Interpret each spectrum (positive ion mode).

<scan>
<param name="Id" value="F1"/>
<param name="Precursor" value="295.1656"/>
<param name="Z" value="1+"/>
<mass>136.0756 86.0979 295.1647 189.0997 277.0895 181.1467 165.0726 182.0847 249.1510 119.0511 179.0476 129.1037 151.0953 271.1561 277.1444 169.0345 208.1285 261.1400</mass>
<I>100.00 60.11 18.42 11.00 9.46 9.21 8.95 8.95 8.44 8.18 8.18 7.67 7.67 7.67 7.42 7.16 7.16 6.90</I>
<ann>"C8H10NO+" "" "C15H23N2O4+ (precursor)" "" "" "" "" "" "" "" "" "" "C6H15O4+" "" "" "" "" ""</ann>
</scan>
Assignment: Ion C15H23N2O4+, likely [M+H]+ of C15H22N2O4; structure open. (p = 0.92). tR 2.5 min.
Structure candidates for C15H22N2O4 [M+H]+, most likely first: H-Leu-Tyr-OH, CC(C)CC(N)C(=O)NC(Cc1ccc(O)cc1)C(=O)O (0.07) | CCCCC(NC(=O)C(N)Cc1ccc(O)cc1)C(=O)O (0.06) | H-Tyr-Ile-OH, CCC(C)C(NC(=O)C(N)Cc1ccc(O)cc1)C(=O)O (0.05) | H-Tyr-Leu-OH, CC(C)CC(NC(=O)C(N)Cc1ccc(O)cc1)C(=O)O (0.04) | not listed (0.78)

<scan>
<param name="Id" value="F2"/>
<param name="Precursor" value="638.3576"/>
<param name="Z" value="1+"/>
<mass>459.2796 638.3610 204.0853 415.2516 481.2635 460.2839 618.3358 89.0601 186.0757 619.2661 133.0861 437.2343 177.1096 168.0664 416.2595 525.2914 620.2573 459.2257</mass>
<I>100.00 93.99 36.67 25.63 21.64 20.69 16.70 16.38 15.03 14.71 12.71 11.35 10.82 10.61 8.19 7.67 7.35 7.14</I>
<ann>"C20H43O11+" "C26H56NO16+ (precursor)" "C8H14NO5+" "C18H39O10+" "" "" "" "C4H9O2+" "C8H12NO4+" "" "C6H13O3+" "" "" "" "" "C24H45O12+" "" ""</ann>
</scan>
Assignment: Ion formula C26H56NO16+; adduct and structure open. (p = 0.90). tR 2.7 min.

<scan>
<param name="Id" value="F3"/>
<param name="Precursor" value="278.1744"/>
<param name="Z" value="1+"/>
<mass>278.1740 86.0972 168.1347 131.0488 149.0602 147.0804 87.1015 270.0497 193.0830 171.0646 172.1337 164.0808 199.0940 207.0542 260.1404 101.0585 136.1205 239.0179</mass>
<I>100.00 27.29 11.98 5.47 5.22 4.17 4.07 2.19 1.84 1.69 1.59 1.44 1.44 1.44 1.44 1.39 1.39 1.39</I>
<ann>"C16H24NO3+ (precursor)" "C5H12N+" "" "C9H7O+" "C9H9O2+" "C10H11O+" "" "" "" "" "C9H18NO2+" "" "" "" "" "C5H9O2+" "" ""</ann>
</scan>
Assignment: Ion C16H24NO3+, likely [M+H]+ of C16H23NO3; structure open. (p = 0.97). tR 3.9 min.
Structure candidates for C16H23NO3 [M+H]+, most likely first: O=C(CCCCc1ccc(O)c(O)c1)N1CCCCC1 (0.14) | not listed (0.86)

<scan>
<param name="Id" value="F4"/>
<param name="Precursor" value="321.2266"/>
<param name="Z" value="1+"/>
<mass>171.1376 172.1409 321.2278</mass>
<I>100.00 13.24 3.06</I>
<ann>"C10H19O2+" "" "C16H33O6+ (precursor)"</ann>
</scan>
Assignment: Ion C16H33O6+, likely [M+H]+ of C16H32O6; structure open. Likely class: Fatty Acyls. (p = 1.00). tR 4.9 min.
Structure candidates for C16H32O6 [M+H]+, most likely first: 2-[2-[2-(2-hydroxyethoxy)ethoxy]ethoxy]ethyl octanoate, CCCCCCCC(=O)OCCOCCOCCOCCO (0.38) | not listed (0.62)

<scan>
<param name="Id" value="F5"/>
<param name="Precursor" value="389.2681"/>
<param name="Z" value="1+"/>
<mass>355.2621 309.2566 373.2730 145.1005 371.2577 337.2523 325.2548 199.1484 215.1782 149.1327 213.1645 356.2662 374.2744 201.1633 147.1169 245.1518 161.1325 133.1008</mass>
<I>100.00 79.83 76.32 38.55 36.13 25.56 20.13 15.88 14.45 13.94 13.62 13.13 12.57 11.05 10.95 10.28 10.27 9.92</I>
<ann>"" "C23H33+ (loss of CH4O4)" "" "C11H13+" "C24H35O3+ (loss of H2O)" "" "" "C15H19+" "C16H23+" "C11H17+" "C16H21+" "" "" "C15H21+" "C11H15+" "C16H21O2+" "C12H17+" "C10H13+"</ann>
</scan>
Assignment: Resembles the [M+H]+ spectrum of 12-Ketolithocholic acid (CC(CCC(=O)O)C1CCC2C3CCC4CC(O)CCC4(C)C3CC(=O)C12C, m/z 391.2843); the precursor differs by -H2. Likely C24H36O4, observed as [M+H]+. Most simply two fewer hydrogens (one more ring or double bond), position undetermined. The link is tentative. tR 5.2 min.

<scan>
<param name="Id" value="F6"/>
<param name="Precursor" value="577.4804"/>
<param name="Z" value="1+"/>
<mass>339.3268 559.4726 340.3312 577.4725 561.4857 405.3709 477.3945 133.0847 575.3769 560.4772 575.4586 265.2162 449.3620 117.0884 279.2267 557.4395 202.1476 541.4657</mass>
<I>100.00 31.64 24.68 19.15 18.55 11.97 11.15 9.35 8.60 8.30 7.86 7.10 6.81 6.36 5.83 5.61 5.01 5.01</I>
<ann>"C22H43O2+" "C36H63O4+ (loss of H2O)" "" "" "" "C27H49O2+" "C30H53O4+" "" "" "" "" "C17H29O2+" "C28H49O4+" "" "" "" "" ""</ann>
</scan>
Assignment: Tentative composition C36H65O5+. (p = 0.84). tR 8.7 min.

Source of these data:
Sample origin: Homo sapiens
MS platform: maXis
Study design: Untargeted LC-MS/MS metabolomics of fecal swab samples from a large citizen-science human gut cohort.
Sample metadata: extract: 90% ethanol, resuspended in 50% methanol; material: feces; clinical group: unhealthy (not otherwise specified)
Data set: AmericanGut3K dataset
Tags: Fecal
